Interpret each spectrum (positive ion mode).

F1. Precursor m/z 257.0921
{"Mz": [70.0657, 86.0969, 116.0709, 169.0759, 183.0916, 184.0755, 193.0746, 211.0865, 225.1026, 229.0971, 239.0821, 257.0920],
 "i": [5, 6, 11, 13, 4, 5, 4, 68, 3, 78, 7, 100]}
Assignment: The ion is C14H13N2O3+. Estimated probability 1.00. RT = 2.2 min.
Assigned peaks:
257.0920: precursor
239.0821: C14H11N2O2+ (loss of H2O)
229.0971: C13H13N2O2+ (loss of CO)
211.0865: C13H11N2O+ (loss of CH2O2)
184.0755: C12H10NO+ (loss of C2H3NO2)
183.0916: C12H11N2+ (loss of C2H2O3)
169.0759: C11H9N2+ (loss of C3H4O3)
70.0657: C4H8N+

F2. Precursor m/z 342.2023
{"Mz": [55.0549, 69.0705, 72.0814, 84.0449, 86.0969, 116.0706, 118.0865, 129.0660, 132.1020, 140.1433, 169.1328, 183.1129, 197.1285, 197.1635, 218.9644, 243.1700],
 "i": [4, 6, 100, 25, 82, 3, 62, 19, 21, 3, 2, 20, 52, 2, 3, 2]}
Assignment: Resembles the [M+H]+ spectrum of Pyroglutamylvaline (CC(C)C(NC(=O)C1CCC(=O)N1)C(=O)O, m/z 229.1183); the precursor differs by +C6H11NO. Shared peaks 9, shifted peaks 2. So [M+H]+ of C16H27N3O5. The formula is firmer than the structure. RT = 2.2 min.
Assigned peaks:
197.1285: C10H17N2O2+
183.1129: C9H15N2O2+
129.0660: C5H9N2O2+
118.0865: C5H12NO2+
116.0706: C5H10NO2+
86.0969: C5H12N+
84.0449: C4H6NO+
72.0814: C4H10N+
69.0705: C5H9+
55.0549: C4H7+

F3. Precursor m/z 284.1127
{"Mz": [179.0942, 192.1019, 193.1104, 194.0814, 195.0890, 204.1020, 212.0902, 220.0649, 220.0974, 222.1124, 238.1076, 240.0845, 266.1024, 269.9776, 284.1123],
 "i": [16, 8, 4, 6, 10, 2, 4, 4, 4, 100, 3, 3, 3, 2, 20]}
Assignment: The ion is C13H18NO6+. Estimated probability 1.00. RT = 2.2 min.
Assigned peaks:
284.1123: precursor
222.1124: C12H16NO3+ (loss of CH2O3)
195.0890: C10H13NO3+•
194.0814: C10H12NO3+ (loss of C3H6O3)
192.1019: C11H14NO2+ (loss of C2H4O4)
179.0942: C10H13NO2+•

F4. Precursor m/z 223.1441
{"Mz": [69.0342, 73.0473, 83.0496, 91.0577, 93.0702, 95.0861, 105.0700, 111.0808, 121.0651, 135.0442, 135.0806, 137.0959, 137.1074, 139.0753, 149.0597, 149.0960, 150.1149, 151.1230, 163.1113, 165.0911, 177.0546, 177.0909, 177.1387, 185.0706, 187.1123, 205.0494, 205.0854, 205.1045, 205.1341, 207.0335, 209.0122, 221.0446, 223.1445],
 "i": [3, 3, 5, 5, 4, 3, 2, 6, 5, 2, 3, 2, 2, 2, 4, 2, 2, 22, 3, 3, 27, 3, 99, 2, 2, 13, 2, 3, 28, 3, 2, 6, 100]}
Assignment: The ion is C12H19N2O2+. Estimated probability 0.99. RT = 2.2 min.
Assigned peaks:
223.1445: precursor
205.1341: C12H17N2O+ (loss of H2O)
177.1387: C11H17N2+ (loss of CH2O2)
151.1230: C9H15N2+ (loss of C3H4O2)
121.0651: C8H9O+
111.0808: C7H11O+
93.0702: C7H9+
83.0496: C5H7O+

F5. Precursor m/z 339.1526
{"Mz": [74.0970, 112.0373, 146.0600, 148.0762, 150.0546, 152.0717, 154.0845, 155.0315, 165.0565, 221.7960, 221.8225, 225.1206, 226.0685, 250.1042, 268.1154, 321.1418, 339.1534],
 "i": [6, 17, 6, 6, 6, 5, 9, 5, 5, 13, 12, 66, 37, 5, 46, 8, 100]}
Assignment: Likely formula C14H24N2O6 ([M+Na]+, ion C14H24N2NaO6+). Estimated probability 0.96. RT = 2.3 min.
Possible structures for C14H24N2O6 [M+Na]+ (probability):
CC(C)CC(NC(=O)CCCC(=O)O)C(=O)NC(C)C(=O)O (in silico): 0.12
CC(C)CC(NC(=O)C(C)NC(=O)CCCC(=O)O)C(=O)O (in silico): 0.03
other: 0.85
Assigned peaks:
339.1534: precursor
321.1418: C14H22N2NaO5+ (loss of H2O)
268.1154: C11H19NNaO5+ (loss of C3H5NO)
226.0685: C8H13NNaO5+
225.1206: C9H18N2NaO3+
155.0315: C5H8NaO4+
154.0845: C6H13NNaO2+
152.0717: C8H10NO2+
150.0546: C8H8NO2+
148.0762: C9H10NO+
146.0600: C9H8NO+
112.0373: C3H7NNaO2+
74.0970: C4H12N+

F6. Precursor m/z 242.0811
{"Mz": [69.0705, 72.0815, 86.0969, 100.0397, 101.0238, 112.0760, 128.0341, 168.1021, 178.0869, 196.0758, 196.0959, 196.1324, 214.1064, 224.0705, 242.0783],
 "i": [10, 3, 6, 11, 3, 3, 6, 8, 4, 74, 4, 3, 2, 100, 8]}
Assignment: Likely formula C14H11NO3 ([M+H]+, ion C14H12NO3+). Estimated probability 0.94. RT = 2.3 min.
Possible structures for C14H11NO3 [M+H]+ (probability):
2-(2-formylanilino)benzoic acid, O=Cc1ccccc1Nc1ccccc1C(=O)O: 0.48
2-(10H-phenoxazin-1-yl)acetic acid, O=C(O)Cc1cccc2c1Nc1ccccc1O2: 0.03
other: 0.49
Assigned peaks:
224.0705: C14H10NO2+ (loss of H2O)
196.0758: C13H10NO+ (loss of CH2O2)
128.0341: C5H6NO3+
100.0397: C4H6NO2+

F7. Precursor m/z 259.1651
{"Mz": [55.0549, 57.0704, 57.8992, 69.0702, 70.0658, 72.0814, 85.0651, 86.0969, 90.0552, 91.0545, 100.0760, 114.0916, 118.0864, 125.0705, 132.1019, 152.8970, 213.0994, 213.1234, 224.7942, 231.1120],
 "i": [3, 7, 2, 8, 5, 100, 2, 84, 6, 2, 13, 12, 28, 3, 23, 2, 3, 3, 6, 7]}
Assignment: Likely formula C12H22N2O4 ([M+H]+, ion C12H23N2O4+). Estimated probability 0.97. RT = 2.3 min.
Possible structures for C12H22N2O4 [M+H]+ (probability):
CCC(C)C(NC(=O)C(NC=O)C(C)C)C(=O)O (in silico): 0.07
CCC(C)C(NC=O)C(=O)NC(C(=O)O)C(C)C (in silico): 0.03
other: 0.90
Assigned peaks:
132.1019: C6H14NO2+
118.0864: C5H12NO2+
114.0916: C6H12NO+
100.0760: C5H10NO+
90.0552: C3H8NO2+
86.0969: C5H12N+
72.0814: C4H10N+
70.0658: C4H8N+
69.0702: C5H9+
57.0704: C4H9+

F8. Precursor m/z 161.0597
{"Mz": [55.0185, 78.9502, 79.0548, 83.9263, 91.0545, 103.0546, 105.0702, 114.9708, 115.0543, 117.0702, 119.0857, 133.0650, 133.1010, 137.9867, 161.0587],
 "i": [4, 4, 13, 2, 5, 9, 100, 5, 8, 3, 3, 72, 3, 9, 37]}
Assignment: The ion is C10H9O2+. Estimated probability 1.00. RT = 2.3 min.
Assigned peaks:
161.0587: precursor
133.0650: C9H9O+ (loss of CO)
115.0543: C9H7+ (loss of CH2O2)
105.0702: C8H9+ (loss of C2O2)
103.0546: C8H7+ (loss of C2H2O2)
91.0545: C7H7+ (loss of C3H2O2)
79.0548: C6H7+ (loss of C4H2O2)
55.0185: C3H3O+

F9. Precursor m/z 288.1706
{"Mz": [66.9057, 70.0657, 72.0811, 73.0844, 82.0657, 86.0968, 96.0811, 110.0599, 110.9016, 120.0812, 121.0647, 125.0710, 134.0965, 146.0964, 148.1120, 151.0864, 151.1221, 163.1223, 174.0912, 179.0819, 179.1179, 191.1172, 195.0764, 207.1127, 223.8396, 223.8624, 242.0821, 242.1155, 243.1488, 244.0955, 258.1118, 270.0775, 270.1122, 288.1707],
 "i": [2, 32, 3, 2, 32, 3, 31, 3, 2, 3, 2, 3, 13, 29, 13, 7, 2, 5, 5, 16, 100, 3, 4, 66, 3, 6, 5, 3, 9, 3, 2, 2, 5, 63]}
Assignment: The ion is C16H22N3O2+. Estimated probability 0.95. RT = 2.3 min.
Assigned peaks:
288.1707: precursor
243.1488: C15H19N2O+ (loss of CH3NO)
207.1127: C11H15N2O2+ (loss of C5H7N)
179.1179: C10H15N2O+
179.0819: C9H11N2O2+
174.0912: C11H12NO+
163.1223: C10H15N2+
151.0864: C8H11N2O+
148.1120: C10H14N+
146.0964: C10H12N+
134.0965: C9H12N+
96.0811: C6H10N+
82.0657: C5H8N+
70.0657: C4H8N+

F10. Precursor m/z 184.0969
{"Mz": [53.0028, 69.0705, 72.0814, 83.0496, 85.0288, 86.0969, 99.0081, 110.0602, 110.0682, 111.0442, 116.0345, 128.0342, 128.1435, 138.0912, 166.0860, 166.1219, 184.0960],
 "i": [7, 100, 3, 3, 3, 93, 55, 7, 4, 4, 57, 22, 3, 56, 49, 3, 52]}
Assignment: Likely formula C9H13NO3 ([M+H]+, ion C9H14NO3+). Estimated probability 0.89. RT = 2.3 min.
Assigned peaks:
184.0960: precursor
166.0860: C9H12NO2+ (loss of H2O)
138.0912: C8H12NO+ (loss of CH2O2)
128.0342: C5H6NO3+ (loss of C4H8)
116.0345: C4H6NO3+ (loss of C5H8)
110.0602: C6H8NO+ (loss of C3H6O2)
99.0081: C4H3O3+ (loss of C5H11N)
86.0969: C5H12N+ (loss of C4H2O3)
69.0705: C5H9+
53.0028: C3HO+

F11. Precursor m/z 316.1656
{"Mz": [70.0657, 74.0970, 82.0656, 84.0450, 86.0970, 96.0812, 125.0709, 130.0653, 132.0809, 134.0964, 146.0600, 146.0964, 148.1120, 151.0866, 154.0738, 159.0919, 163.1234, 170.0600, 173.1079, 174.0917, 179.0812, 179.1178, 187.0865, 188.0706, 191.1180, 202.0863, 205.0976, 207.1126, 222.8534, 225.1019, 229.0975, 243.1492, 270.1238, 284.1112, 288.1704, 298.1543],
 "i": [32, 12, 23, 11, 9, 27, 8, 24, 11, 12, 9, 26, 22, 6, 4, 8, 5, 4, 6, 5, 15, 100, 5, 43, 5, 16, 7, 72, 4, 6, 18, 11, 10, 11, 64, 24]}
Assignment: Likely formula C17H21N3O3 ([M+H]+, ion C17H22N3O3+). Estimated probability 0.74. RT = 2.3 min.
Assigned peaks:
288.1704: C16H22N3O2+ (loss of CO)
270.1238: C15H16N3O2+ (loss of C2H6O)
243.1492: C15H19N2O+ (loss of C2H3NO2)
229.0975: C13H13N2O2+ (loss of C4H9NO)
225.1019: C14H13N2O+ (loss of C3H9NO2)
207.1126: C11H15N2O2+
205.0976: C11H13N2O2+
202.0863: C12H12NO2+
191.1180: C11H15N2O+
188.0706: C11H10NO2+
187.0865: C11H11N2O+
179.1178: C10H15N2O+
179.0812: C9H11N2O2+
174.0917: C11H12NO+
173.1079: C11H13N2+
163.1234: C10H15N2+
159.0919: C10H11N2+
151.0866: C8H11N2O+
148.1120: C10H14N+
146.0964: C10H12N+
146.0600: C9H8NO+
134.0964: C9H12N+
132.0809: C9H10N+
130.0653: C9H8N+
125.0709: C6H9N2O+
96.0812: C6H10N+
86.0970: C5H12N+
84.0450: C4H6NO+
82.0656: C5H8N+
74.0970: C4H12N+
70.0657: C4H8N+

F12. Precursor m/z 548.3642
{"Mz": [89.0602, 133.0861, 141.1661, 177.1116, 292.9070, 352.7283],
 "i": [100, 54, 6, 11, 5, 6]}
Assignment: Likely formula C24H50O12 ([M+NH4]+, ion C24H54NO12+). Class: Organooxygen compounds. Estimated probability 0.92. RT = 2.3 min.
Possible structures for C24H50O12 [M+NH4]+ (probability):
CCOCCOCCOCCOCCOCCOCCOCCOCCOCCOCCOCCO (in silico): 0.13
other: 0.87
Assigned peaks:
177.1116: C8H17O4+
133.0861: C6H13O3+
89.0602: C4H9O2+

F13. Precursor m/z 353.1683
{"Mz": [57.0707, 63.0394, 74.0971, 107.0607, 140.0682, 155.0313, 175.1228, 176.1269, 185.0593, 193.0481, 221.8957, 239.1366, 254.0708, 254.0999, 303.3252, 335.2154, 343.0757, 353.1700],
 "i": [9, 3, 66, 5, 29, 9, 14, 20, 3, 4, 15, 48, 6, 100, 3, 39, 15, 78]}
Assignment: Likely formula C15H26N2O6 ([M+Na]+, ion C15H26N2NaO6+). Class: Carboxylic acids and derivatives. Another ion of the same compound would help confirm this. Estimated probability 0.91. RT = 2.3 min.
Assigned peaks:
353.1700: precursor
254.0999: C10H17NNaO5+ (loss of C5H9NO)
239.1366: C10H20N2NaO3+
175.1228: C11H15N2+
155.0313: C5H8NaO4+
140.0682: C5H11NNaO2+
107.0607: C6H7N2+
74.0971: C4H12N+
57.0707: C4H9+

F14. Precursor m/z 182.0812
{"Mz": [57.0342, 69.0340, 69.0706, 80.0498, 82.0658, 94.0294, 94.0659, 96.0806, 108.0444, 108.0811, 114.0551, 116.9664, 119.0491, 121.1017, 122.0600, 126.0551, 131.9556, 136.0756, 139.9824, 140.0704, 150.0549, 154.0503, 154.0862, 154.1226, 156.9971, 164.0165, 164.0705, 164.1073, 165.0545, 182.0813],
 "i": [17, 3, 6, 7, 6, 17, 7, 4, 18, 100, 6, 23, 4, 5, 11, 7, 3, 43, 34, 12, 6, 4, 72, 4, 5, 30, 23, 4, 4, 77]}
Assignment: Likely formula C9H11NO3 ([M+H]+, ion C9H12NO3+). Estimated probability 0.78. RT = 2.3 min.
Assigned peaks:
182.0813: precursor
164.0705: C9H10NO2+ (loss of H2O)
154.0862: C8H12NO2+ (loss of CO)
154.0503: C7H8NO3+ (loss of C2H4)
150.0549: C8H8NO2+ (loss of CH4O)
140.0704: C7H10NO2+ (loss of C2H2O)
136.0756: C8H10NO+ (loss of CH2O2)
126.0551: C6H8NO2+ (loss of C3H4O)
122.0600: C7H8NO+ (loss of C2H4O2)
114.0551: C5H8NO2+ (loss of C4H4O)
108.0811: C7H10N+ (loss of C2H2O3)
108.0444: C6H6NO+ (loss of C3H6O2)
96.0806: C6H10N+ (loss of C3H2O3)
94.0659: C6H8N+ (loss of C3H4O3)
94.0294: C5H4NO+ (loss of C4H8O2)
82.0658: C5H8N+
80.0498: C5H6N+
69.0706: C5H9+
57.0342: C3H5O+

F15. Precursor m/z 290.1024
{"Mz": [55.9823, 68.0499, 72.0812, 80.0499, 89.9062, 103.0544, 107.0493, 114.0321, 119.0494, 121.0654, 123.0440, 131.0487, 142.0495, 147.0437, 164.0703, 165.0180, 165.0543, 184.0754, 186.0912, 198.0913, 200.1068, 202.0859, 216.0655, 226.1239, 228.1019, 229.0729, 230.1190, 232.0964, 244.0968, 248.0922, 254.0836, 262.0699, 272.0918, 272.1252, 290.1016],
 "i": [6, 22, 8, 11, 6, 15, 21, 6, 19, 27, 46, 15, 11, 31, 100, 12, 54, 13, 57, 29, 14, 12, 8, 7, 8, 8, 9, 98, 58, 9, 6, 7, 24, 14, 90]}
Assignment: The ion is C15H16NO5+. Estimated probability 0.99. RT = 2.3 min.
Assigned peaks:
290.1016: precursor
272.0918: C15H14NO4+ (loss of H2O)
248.0922: C13H14NO4+ (loss of C2H2O)
244.0968: C14H14NO3+ (loss of CH2O2)
232.0964: C13H14NO3+ (loss of C2H2O2)
228.1019: C14H14NO2+ (loss of CH2O3)
216.0655: C12H10NO3+ (loss of C3H6O2)
202.0859: C12H12NO2+ (loss of C3H4O3)
200.1068: C13H14NO+ (loss of C2H2O4)
198.0913: C13H12NO+ (loss of C2H4O4)
186.0912: C12H12NO+
184.0754: C12H10NO+
165.0543: C9H9O3+
165.0180: C8H5O4+
164.0703: C9H10NO2+
147.0437: C9H7O2+
142.0495: C6H8NO3+
131.0487: C9H7O+
123.0440: C7H7O2+
121.0654: C8H9O+
119.0494: C8H7O+
107.0493: C7H7O+
103.0544: C8H7+
80.0499: C5H6N+
72.0812: C4H10N+
68.0499: C4H6N+

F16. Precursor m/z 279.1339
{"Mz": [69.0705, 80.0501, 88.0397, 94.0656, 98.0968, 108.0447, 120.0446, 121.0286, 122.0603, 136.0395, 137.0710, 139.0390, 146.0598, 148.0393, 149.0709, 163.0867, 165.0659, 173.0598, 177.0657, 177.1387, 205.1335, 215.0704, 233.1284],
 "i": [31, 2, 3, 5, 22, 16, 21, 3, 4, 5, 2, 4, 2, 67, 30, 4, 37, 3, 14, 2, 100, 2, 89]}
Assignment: Best ion formula, uncertain: C14H19N2O4+. Estimated probability 0.69. RT = 2.4 min.
Assigned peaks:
233.1284: C13H17N2O2+ (loss of CH2O2)
205.1335: C12H17N2O+ (loss of C2H2O3)
177.0657: C9H9N2O2+
165.0659: C8H9N2O2+
149.0709: C8H9N2O+
148.0393: C8H6NO2+
139.0390: C7H7O3+
136.0395: C7H6NO2+
122.0603: C7H8NO+
120.0446: C7H6NO+
108.0447: C6H6NO+
98.0968: C6H12N+
94.0656: C6H8N+
69.0705: C5H9+

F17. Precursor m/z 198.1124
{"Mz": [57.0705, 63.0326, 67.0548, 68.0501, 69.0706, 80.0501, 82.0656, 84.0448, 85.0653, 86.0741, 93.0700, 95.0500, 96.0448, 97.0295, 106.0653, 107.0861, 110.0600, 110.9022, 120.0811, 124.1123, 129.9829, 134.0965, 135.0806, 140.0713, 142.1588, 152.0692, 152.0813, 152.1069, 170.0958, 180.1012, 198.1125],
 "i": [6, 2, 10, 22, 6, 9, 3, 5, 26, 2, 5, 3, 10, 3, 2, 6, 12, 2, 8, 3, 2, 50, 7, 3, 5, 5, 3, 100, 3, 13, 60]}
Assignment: Likely formula C10H15NO3 ([M+H]+, ion C10H16NO3+). Estimated probability 0.93. RT = 2.4 min.
Possible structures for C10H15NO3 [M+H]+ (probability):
O=C(O)C(O)CCCCn1cccc1 (in silico): 0.14
other: 0.86
Assigned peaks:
198.1125: precursor
152.1069: C9H14NO+ (loss of CH2O2)
135.0806: C9H11O+ (loss of CH5NO2)
134.0965: C9H12N+ (loss of CH2O2 + H2O)
120.0811: C8H10N+ (loss of C2H6O3)
110.0600: C6H8NO+ (loss of C4H8O2)
107.0861: C8H11+ (loss of C2H5NO3)
96.0448: C5H6NO+
93.0700: C7H9+
85.0653: C5H9O+
84.0448: C4H6NO+
80.0501: C5H6N+
69.0706: C5H9+
68.0501: C4H6N+
67.0548: C5H7+
57.0705: C4H9+

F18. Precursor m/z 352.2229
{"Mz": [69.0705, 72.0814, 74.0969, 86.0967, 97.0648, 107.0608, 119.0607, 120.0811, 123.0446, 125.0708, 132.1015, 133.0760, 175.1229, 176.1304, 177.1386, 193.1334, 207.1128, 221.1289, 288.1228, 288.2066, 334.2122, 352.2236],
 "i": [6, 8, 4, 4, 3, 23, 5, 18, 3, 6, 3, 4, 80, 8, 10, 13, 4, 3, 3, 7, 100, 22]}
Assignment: Likely formula C18H29N3O4 ([M+H]+, ion C18H30N3O4+). Estimated probability 0.89. RT = 2.4 min.
Assigned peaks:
352.2236: precursor
334.2122: C18H28N3O3+ (loss of H2O)
193.1334: C11H17N2O+
177.1386: C11H17N2+
175.1229: C11H15N2+
133.0760: C8H9N2+
125.0708: C6H9N2O+
120.0811: C8H10N+
119.0607: C7H7N2+
107.0608: C6H7N2+
72.0814: C4H10N+
69.0705: C5H9+

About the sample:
Listed for the study as a whole: Botrytis cinerea, Bacillus subtilis
Acquired on: Q Exactive HF
Method: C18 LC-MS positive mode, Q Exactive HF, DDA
Dataset: Botrytis-Bacillus - Interaction
Keywords: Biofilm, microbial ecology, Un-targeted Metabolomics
